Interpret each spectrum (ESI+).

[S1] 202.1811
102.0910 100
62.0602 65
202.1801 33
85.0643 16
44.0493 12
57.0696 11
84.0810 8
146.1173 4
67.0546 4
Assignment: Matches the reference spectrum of 4-Hydroxy-1-(2-hydroxyethyl)-2,2,6,6-tetramethylpiperidine. Formula C11H23NO2, ion [M+H]+, structure CC1(C)CC(O)CC(C)(C)N1CCO. tR 30.4 min.
Peak formulas, by exact mass: 44.0493 = C2H6N+ (loss of C9H18O2) | 57.0696 = C4H9+ (loss of C7H15NO2) | 62.0602 = C2H8NO+ (loss of C9H16O) | 67.0546 = C5H7+ (loss of C6H17NO2) | 84.0810 = C5H10N+ tetrahydropyridinium (piperidine type) | 85.0643 = C5H9O+ (loss of C6H15NO) | 102.0910 = C5H12NO+ (loss of C6H12O) | 202.1801 = C11H24NO2+ (precursor)

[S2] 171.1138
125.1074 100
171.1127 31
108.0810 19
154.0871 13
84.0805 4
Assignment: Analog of Levetiracetam acid (CCC(C(=O)O)N1CCCC1=O); mass difference -0.9840, +HN -O. Likely C8H14N2O2, observed as [M+H]+. Treat the relationship as a lead only. tR 27.8 min.
Peak formulas, by exact mass: 125.1074 = C7H13N2+ (loss of CH2O2) | 171.1127 = C8H15N2O2+ (precursor)

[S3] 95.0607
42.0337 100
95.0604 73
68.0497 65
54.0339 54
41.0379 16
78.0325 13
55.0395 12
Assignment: Ion formula C5H7N2+; adduct and structure open. Estimated probability 1.00. tR 30.2 min.
Peak formulas, by exact mass: 41.0379 = C3H5+ (loss of C2H2N2) | 42.0337 = C2H4N+ (loss of C3H3N) | 54.0339 = C3H4N+ (loss of C2H3N) | 68.0497 = C4H6N+ (loss of HCN) | 95.0604 = C5H7N2+ (precursor)

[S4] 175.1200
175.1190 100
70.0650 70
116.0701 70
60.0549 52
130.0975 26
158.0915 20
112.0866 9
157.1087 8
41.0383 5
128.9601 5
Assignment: Arginine, C6H14N4O2, [M+H]+, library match (level 2). SMILES NC(N)=NCCCC(N)C(=O)O. tR 25.8 min.
Peak formulas, by exact mass: 70.0650 = C4H8N+ (loss of C2H7N3O2) | 112.0866 = C5H10N3+ (loss of CH5NO2) | 116.0701 = C5H10NO2+ from *CCCC(N)C(=O)O | 130.0975 = C5H12N3O+ (loss of CH3NO) | 157.1087 = C6H13N4O+ (loss of H2O) | 158.0915 = C6H12N3O2+ (loss of NH3) | 175.1190 = C6H15N4O2+ (precursor)

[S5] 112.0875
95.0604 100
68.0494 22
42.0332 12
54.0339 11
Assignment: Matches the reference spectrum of Histamine. Formula C5H9N3, ion [M+H]+, structure NCCc1c[nH]cn1. Stereochemistry is not determined. tR 30.1 min.
Peak formulas, by exact mass: 42.0332 = C2H4N+ (loss of C3H6N2) | 54.0339 = C3H4N+ (loss of C2H6N2) | 68.0494 = C4H6N+ (loss of CH4N2) | 95.0604 = C5H7N2+ (loss of NH3)

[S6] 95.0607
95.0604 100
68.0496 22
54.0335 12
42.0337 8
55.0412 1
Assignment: Ion formula C5H7N2+; adduct and structure open. Estimated probability 1.00. tR 30.9 min.
Peak formulas, by exact mass: 42.0337 = C2H4N+ (loss of C3H3N) | 54.0335 = C3H4N+ (loss of C2H3N) | 68.0496 = C4H6N+ (loss of HCN) | 95.0604 = C5H7N2+ (precursor)

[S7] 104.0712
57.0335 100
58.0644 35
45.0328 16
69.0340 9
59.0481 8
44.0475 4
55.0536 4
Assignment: Tentative: 3-aminoisobutanoic acid (C4H9NO2, [M+H]+), C(N)C(C)C(=O)O, or a close isomer. Class: Organic acids and derivatives / Carboxylic acids and derivatives. tR 27.7 min.
Peak formulas, by exact mass: 45.0328 = C2H5O+ (loss of C2H5NO) | 57.0335 = C3H5O+ (loss of CH5NO) | 58.0644 = C3H8N+ (loss of CH2O2) | 59.0481 = C3H7O+ (loss of CH3NO)

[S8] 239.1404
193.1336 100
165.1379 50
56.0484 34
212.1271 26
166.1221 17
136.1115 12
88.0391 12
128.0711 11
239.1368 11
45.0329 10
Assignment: Ion formula C12H19N2O3+; adduct and structure open. Estimated probability 0.98. tR 27.9 min.
Peak formulas, by exact mass: 45.0329 = C2H5O+ (loss of C10H14N2O2) | 56.0484 = C3H6N+ (loss of C9H13NO3) | 88.0391 = C3H6NO2+ (loss of C9H13NO) | 128.0711 = C6H10NO2+ (loss of C6H9NO) | 136.1115 = C9H14N+ (loss of C3H5NO3) | 165.1379 = C10H17N2+ (loss of C2H2O3) | 166.1221 = C10H16NO+ (loss of C2H3NO2) | 193.1336 = C11H17N2O+ (loss of CH2O2) | 212.1271 = C11H18NO3+ (loss of HCN) | 239.1368 = C12H19N2O3+ (precursor)

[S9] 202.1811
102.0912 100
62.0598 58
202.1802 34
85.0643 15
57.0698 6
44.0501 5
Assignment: Neutral formula C11H23NO2 ([M+H]+); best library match 4-Hydroxy-1-(2-hydroxyethyl)-2,2,6,6-tetramethylpiperidine, SMILES CC1(C)CC(O)CC(C)(C)N1CCO. tR 29.9 min.
Peak formulas, by exact mass: 44.0501 = C2H6N+ (loss of C9H18O2) | 57.0698 = C4H9+ (loss of C7H15NO2) | 62.0598 = C2H8NO+ (loss of C9H16O) | 85.0643 = C5H9O+ (loss of C6H15NO) | 102.0912 = C5H12NO+ (loss of C6H12O) | 202.1802 = C11H24NO2+ (precursor)

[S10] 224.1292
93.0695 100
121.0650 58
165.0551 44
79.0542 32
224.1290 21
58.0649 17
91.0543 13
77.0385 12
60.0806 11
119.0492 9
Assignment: Ion formula C12H18NO3+; adduct and structure open. Estimated probability 1.00. tR 23.3 min.
Candidates for C12H18NO3 [M]+, with the chance of each: tyrosine betaine, C[N+](C)(C)C(Cc1ccc(O)cc1)C(=O)O: 10% | C[N+](C)(C)CC(OC(=O)O)c1ccccc1 (in silico): 5% | something else: 85%
Peak formulas, by exact mass: 58.0649 = C3H8N+ (loss of C9H10O3) | 60.0806 = C3H10N+ (loss of C9H8O3) | 77.0385 = C6H5+ (loss of C6H13NO3) | 79.0542 = C6H7+ (loss of C6H11NO3) | 91.0543 = C7H7+ (loss of C5H11NO3) | 93.0695 = C7H9+ (loss of C5H9NO3) | 119.0492 = C8H7O+ (loss of C4H11NO2) | 121.0650 = C8H9O+ (loss of C4H9NO2) | 165.0551 = C9H9O3+ (loss of C3H9N) | 224.1290 = C12H18NO3+ (precursor)

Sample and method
Source: Mus musculus
Acquired on: Agilent 6545 series quadrupole
This injection: strain: C57BL/6; mouse group: A; material: feces; time: day 14
Title: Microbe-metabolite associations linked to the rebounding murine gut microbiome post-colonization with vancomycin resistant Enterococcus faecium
